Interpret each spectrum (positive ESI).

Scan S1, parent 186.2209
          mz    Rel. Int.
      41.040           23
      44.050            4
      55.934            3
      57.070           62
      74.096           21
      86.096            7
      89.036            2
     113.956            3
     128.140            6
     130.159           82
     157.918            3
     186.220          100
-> The ion is C12H28N+. (p = 1.00).
Peak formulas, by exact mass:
- 186.220: C12H28N+ precursor
- 130.159: C8H20N+ (C4H8 lost)
- 86.096: C5H12N+
- 74.096: C4H12N+
- 57.070: C4H9+
- 44.050: C2H6N+

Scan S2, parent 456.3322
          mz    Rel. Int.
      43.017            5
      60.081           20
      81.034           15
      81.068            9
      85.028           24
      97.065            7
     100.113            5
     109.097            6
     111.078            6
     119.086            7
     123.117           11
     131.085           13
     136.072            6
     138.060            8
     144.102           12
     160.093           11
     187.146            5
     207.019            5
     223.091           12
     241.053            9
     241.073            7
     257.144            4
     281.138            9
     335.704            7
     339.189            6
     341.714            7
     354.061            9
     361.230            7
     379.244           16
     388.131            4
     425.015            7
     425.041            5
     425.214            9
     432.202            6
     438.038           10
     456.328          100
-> Lipid: CAR 18:2;O2 (C25H45NO6, [M+H]+).
Peak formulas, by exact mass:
- 456.328: C25H46NO6+ precursor
- 144.102: C7H14NO2+
- 131.085: C10H11+
- 123.117: C9H15+
- 119.086: C9H11+
- 100.113: C6H14N+
- 97.065: C6H9O+
- 85.028: C4H5O2+
- 81.034: C5H5O+
- 60.081: C3H10N+
- 43.017: C2H3O+

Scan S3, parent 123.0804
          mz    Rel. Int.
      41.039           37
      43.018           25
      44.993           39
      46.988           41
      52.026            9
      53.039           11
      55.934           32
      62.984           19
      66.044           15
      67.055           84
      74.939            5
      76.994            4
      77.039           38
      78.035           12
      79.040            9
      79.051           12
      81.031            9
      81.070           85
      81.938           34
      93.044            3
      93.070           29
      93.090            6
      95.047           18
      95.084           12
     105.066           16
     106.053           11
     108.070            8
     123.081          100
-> The ion is C8H11O+. (p = 0.95).
Peak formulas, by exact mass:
- 123.081: C8H11O+ precursor
- 93.070: C7H9+ (CH2O lost)
- 81.070: C6H9+ (C2H2O lost)
- 77.039: C6H5+ (C2H6O lost)
- 67.055: C5H7+ (C3H4O lost)
- 53.039: C4H5+ (C4H6O lost)
- 43.018: C2H3O+ (C6H8 lost)
- 41.039: C3H5+ (C5H6O lost)

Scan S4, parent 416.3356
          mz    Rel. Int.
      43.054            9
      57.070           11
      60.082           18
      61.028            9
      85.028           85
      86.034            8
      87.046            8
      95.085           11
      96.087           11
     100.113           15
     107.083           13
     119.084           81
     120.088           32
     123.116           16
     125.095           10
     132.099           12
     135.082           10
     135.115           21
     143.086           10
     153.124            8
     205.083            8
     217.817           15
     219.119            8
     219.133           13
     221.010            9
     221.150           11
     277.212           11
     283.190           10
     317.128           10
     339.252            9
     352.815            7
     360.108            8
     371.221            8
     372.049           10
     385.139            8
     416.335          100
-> Level 3: CAR 16:0;O | C23H45NO5 | [M+H]+.
Peak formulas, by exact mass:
- 416.335: C23H46NO5+ precursor
- 339.252: C20H35O4+ (C3H11NO lost)
- 125.095: C8H13O+
- 123.116: C9H15+
- 100.113: C6H14N+
- 95.085: C7H11+
- 85.028: C4H5O2+
- 61.028: C2H5O2+
- 60.082: C3H10N+
- 57.070: C4H9+
- 43.054: C3H7+

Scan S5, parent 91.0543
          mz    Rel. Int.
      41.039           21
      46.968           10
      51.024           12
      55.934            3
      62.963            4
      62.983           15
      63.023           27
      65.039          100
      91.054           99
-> The ion is C7H7+. (p = 0.99).
Peak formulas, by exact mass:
- 91.054: C7H7+ precursor
- 65.039: C5H5+ (C2H2 lost)
- 63.023: C5H3+ (C2H4 lost)
- 41.039: C3H5+ (C4H2 lost)

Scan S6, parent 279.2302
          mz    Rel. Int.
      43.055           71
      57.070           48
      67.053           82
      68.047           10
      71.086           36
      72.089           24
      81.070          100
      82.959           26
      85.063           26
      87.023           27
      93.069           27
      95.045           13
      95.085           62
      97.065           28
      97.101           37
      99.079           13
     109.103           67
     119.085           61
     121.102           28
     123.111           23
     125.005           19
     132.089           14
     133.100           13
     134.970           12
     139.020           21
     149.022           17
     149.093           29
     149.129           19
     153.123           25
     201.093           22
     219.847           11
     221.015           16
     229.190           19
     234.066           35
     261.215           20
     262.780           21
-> The ion is C18H31O2+. (p = 0.90).
Peak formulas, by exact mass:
- 133.100: C10H13+
- 119.085: C9H11+
- 97.101: C7H13+
- 97.065: C6H9O+
- 95.085: C7H11+
- 93.069: C7H9+
- 81.070: C6H9+
- 71.086: C5H11+
- 67.053: C5H7+
- 57.070: C4H9+
- 43.055: C3H7+

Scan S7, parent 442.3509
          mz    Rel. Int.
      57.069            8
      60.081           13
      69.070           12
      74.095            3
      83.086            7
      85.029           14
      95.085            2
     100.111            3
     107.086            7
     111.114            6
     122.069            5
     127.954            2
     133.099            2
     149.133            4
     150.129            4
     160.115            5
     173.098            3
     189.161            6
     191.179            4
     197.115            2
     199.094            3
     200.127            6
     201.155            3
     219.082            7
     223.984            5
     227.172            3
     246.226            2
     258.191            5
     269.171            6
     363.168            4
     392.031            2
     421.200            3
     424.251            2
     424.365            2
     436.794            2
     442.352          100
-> Level 3: CAR 18:1;O | C25H47NO5 | [M+H]+.
Peak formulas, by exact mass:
- 442.352: C25H48NO5+ precursor
- 191.179: C14H23+
- 149.133: C11H17+
- 107.086: C8H11+
- 100.111: C6H14N+
- 95.085: C7H11+
- 85.029: C4H5O2+
- 83.086: C6H11+
- 69.070: C5H9+
- 60.081: C3H10N+
- 57.069: C4H9+

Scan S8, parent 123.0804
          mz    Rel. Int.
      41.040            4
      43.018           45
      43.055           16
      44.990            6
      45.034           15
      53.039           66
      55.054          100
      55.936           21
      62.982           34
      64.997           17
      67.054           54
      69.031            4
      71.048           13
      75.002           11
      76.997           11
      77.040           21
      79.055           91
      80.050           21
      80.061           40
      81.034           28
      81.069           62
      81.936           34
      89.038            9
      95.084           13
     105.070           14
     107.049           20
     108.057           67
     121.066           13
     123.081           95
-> The ion is C8H11O+. (p = 0.98).
Peak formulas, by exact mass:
- 123.081: C8H11O+ precursor
- 108.057: C7H8O+•
- 107.049: C7H7O+ (CH4 lost)
- 105.070: C8H9+ (H2O lost)
- 89.038: C7H5+ (CH6O lost)
- 81.069: C6H9+ (C2H2O lost)
- 81.034: C5H5O+ (C3H6 lost)
- 79.055: C6H7+ (C2H4O lost)
- 67.054: C5H7+ (C3H4O lost)
- 55.054: C4H7+ (C4H4O lost)
- 53.039: C4H5+ (C4H6O lost)
- 45.034: C2H5O+ (C6H6 lost)
- 43.055: C3H7+ (C5H4O lost)
- 43.018: C2H3O+ (C6H8 lost)

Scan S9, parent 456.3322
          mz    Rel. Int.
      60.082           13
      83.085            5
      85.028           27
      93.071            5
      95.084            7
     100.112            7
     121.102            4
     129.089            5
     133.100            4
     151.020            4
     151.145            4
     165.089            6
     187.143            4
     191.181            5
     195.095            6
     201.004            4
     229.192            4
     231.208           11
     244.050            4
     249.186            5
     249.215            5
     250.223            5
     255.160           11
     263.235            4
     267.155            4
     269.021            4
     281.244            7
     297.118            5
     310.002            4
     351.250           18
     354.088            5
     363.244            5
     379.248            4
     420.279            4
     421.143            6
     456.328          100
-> [M+H]+ of CAR 18:2;O2, C25H45NO6 (rule-based lipid annotation).
Peak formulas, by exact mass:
- 456.328: C25H46NO6+ precursor
- 379.248: C22H35O5+ (C3H11NO lost)
- 249.186: C16H25O2+
- 133.100: C10H13+
- 121.102: C9H13+
- 100.112: C6H14N+
- 85.028: C4H5O2+
- 83.085: C6H11+
- 60.082: C3H10N+

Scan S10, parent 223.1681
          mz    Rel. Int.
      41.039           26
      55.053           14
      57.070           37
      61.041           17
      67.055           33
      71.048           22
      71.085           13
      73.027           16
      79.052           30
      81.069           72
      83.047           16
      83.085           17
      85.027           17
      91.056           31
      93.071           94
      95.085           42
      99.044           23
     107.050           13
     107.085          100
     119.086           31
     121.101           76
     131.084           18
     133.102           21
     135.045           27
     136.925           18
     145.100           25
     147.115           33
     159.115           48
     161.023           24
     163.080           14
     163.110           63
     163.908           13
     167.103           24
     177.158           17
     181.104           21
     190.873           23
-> The ion is C14H23O2+. (p = 1.00).
Peak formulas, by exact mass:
- 145.100: C11H13+ (C3H10O2 lost)
- 121.101: C9H13+
- 119.086: C9H11+
- 107.085: C8H11+
- 107.050: C7H7O+
- 99.044: C5H7O2+
- 95.085: C7H11+
- 93.071: C7H9+
- 83.085: C6H11+
- 81.069: C6H9+
- 71.085: C5H11+
- 57.070: C4H9+
- 55.053: C4H7+
- 41.039: C3H5+
Possible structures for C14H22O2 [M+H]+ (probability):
- 0.23 Rishitin, C=C(C)C1CCC2=C(C1)C(C)C(O)C(O)C2
- 0.18 CC1(C)CC23C(=O)CCC(O)C2(C)CCC13
- 0.05 Kobusone, CC1(C)CC2C(=O)CCC3OC3(C)CCC21
- 0.04 CC1CCC(C(C)(C)O)C2=CC(=O)CCC21
- 0.50 something else

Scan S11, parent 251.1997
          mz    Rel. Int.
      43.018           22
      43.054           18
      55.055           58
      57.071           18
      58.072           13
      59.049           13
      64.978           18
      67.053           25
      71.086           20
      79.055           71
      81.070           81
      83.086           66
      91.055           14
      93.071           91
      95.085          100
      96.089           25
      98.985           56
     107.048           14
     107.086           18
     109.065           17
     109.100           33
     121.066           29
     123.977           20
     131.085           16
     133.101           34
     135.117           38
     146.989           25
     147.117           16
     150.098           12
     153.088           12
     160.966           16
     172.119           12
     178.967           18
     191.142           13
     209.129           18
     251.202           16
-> The ion is C16H27O2+. (p = 1.00).
Peak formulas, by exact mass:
- 251.202: C16H27O2+ precursor
- 191.142: C13H19O+ (C3H8O lost)
- 147.117: C11H15+
- 135.117: C10H15+
- 133.101: C10H13+
- 131.085: C10H11+
- 109.100: C8H13+
- 109.065: C7H9O+
- 107.086: C8H11+
- 95.085: C7H11+
- 93.071: C7H9+
- 91.055: C7H7+
- 83.086: C6H11+
- 81.070: C6H9+
- 79.055: C6H7+
- 71.086: C5H11+
- 59.049: C3H7O+
- 55.055: C4H7+
- 43.054: C3H7+
- 43.018: C2H3O+
Possible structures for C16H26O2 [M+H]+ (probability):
- 0.24 Sclareolide, CC1(C)CCCC2(C)C1CCC1(C)OC(=O)CC12
- 0.03 caryophyllene formate, CC12CCCC(OC=O)(C1)C1CC(C)(C)C1CC2
- 0.73 something else

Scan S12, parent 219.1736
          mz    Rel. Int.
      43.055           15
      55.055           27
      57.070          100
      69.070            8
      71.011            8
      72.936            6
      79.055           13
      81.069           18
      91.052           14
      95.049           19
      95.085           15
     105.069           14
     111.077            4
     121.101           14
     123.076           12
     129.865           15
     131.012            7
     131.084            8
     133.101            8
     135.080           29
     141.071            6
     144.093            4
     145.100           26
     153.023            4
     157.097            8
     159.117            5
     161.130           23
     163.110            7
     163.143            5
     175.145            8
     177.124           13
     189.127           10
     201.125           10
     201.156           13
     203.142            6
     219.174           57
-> The ion is C15H23O+. (p = 1.00).
Peak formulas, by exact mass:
- 219.174: C15H23O+ precursor
- 203.142: C14H19O+ (CH4 lost)
- 189.127: C13H17O+ (C2H6 lost)
- 159.117: C12H15+ (C3H8O lost)
- 135.080: C9H11O+ (C6H12 lost)
- 133.101: C10H13+ (C5H10O lost)
- 121.101: C9H13+ (C6H10O lost)
- 105.069: C8H9+
- 95.085: C7H11+
- 95.049: C6H7O+
- 81.069: C6H9+
- 79.055: C6H7+
- 69.070: C5H9+
- 57.070: C4H9+
- 55.055: C4H7+

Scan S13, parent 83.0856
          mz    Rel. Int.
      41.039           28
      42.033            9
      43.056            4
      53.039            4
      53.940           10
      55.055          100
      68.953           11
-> The ion is C6H11+. (p = 0.94).
Peak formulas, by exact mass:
- 55.055: C4H7+ (C2H4 lost)
- 53.039: C4H5+ (C2H6 lost)
- 41.039: C3H5+ (C3H6 lost)

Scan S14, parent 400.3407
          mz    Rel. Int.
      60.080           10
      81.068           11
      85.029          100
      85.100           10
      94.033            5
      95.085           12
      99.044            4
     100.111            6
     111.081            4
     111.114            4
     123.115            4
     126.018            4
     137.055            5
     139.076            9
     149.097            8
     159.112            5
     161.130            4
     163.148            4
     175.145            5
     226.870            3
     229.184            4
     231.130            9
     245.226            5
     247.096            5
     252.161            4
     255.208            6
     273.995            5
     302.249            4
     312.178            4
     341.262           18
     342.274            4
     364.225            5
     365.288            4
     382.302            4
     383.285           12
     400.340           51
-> The ion is C23H46NO4+. (p = 1.00).
Peak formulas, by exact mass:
- 400.340: C23H46NO4+ precursor
- 163.148: C12H19+
- 149.097: C10H13O+
- 139.076: C8H11O2+
- 111.081: C7H11O+
- 100.111: C6H14N+
- 99.044: C5H7O2+
- 95.085: C7H11+
- 85.100: C6H13+
- 85.029: C4H5O2+
- 60.080: C3H10N+

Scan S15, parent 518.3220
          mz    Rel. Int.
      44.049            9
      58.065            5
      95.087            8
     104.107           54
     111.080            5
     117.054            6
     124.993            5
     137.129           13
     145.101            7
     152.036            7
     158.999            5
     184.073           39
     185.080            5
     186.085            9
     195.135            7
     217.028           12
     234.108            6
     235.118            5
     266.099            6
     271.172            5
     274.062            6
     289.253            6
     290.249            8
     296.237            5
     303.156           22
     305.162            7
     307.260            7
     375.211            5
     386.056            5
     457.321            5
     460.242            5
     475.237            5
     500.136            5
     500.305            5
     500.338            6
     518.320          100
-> Fragments are those of a lysophosphatidylcholine. Mass fits LPC 18:3, C26H48NO7P, as [M+H]+.
Peak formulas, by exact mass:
- 518.320: C26H49NO7P+ precursor
- 303.156: C11H28O7P+
- 289.253: C20H33O+
- 185.080: C9H13O4+
- 184.073: C5H15NO4P+
- 145.101: C11H13+
- 117.054: C5H9O3+
- 111.080: C7H11O+
- 104.107: C5H14NO+
- 58.065: C3H8N+
- 44.049: C2H6N+

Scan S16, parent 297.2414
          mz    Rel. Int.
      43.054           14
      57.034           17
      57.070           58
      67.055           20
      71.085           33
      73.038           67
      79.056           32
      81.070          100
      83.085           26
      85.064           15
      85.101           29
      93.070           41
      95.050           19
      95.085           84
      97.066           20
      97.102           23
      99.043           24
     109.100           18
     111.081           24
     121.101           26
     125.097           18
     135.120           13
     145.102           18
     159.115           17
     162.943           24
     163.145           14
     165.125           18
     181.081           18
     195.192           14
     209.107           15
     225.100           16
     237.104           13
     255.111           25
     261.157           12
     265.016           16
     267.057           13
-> The ion is C18H33O3+. (p = 1.00).
Peak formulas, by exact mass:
- 145.102: C11H13+
- 125.097: C8H13O+
- 121.101: C9H13+
- 111.081: C7H11O+
- 99.043: C5H7O2+
- 97.102: C7H13+
- 95.085: C7H11+
- 95.050: C6H7O+
- 93.070: C7H9+
- 85.101: C6H13+
- 85.064: C5H9O+
- 83.085: C6H11+
- 81.070: C6H9+
- 71.085: C5H11+
- 67.055: C5H7+
- 57.070: C4H9+
- 57.034: C3H5O+
- 43.054: C3H7+

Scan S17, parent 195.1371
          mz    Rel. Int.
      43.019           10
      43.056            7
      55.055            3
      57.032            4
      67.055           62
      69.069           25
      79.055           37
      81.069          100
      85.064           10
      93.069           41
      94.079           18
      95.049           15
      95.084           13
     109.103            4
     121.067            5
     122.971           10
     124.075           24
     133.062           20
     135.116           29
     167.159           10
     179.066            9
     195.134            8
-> The ion is C12H19O2+. (p = 1.00).
Peak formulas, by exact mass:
- 135.116: C10H15+ (C2H4O2 lost)
- 95.049: C6H7O+
- 93.069: C7H9+
- 85.064: C5H9O+
- 81.069: C6H9+
- 79.055: C6H7+
- 69.069: C5H9+
- 67.055: C5H7+

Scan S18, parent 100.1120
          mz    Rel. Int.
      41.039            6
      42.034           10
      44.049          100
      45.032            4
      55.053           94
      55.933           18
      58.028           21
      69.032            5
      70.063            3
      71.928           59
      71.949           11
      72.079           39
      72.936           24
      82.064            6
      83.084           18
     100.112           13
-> Ion C6H14N+, likely [M+H]+ of C6H13N; structure open. (p = 0.96).
Peak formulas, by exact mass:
- 100.112: C6H14N+ precursor
- 55.053: C4H7+ (C2H7N lost)
- 44.049: C2H6N+ (C4H8 lost)
- 42.034: C2H4N+ (C4H10 lost)
- 41.039: C3H5+ (C3H9N lost)
Possible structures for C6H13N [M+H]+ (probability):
- 0.23 CC1CCCCN1
- 0.06 4-Methylpiperidine, CC1CCNCC1
- 0.05 Hexamethyleneimine, C1CCCNCC1
- 0.05 Cyclohexylamine, NC1CCCCC1
- 0.61 something else

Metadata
Organism: Homo sapiens
Instrument: 6545 Q-TOF LC/MS
Study: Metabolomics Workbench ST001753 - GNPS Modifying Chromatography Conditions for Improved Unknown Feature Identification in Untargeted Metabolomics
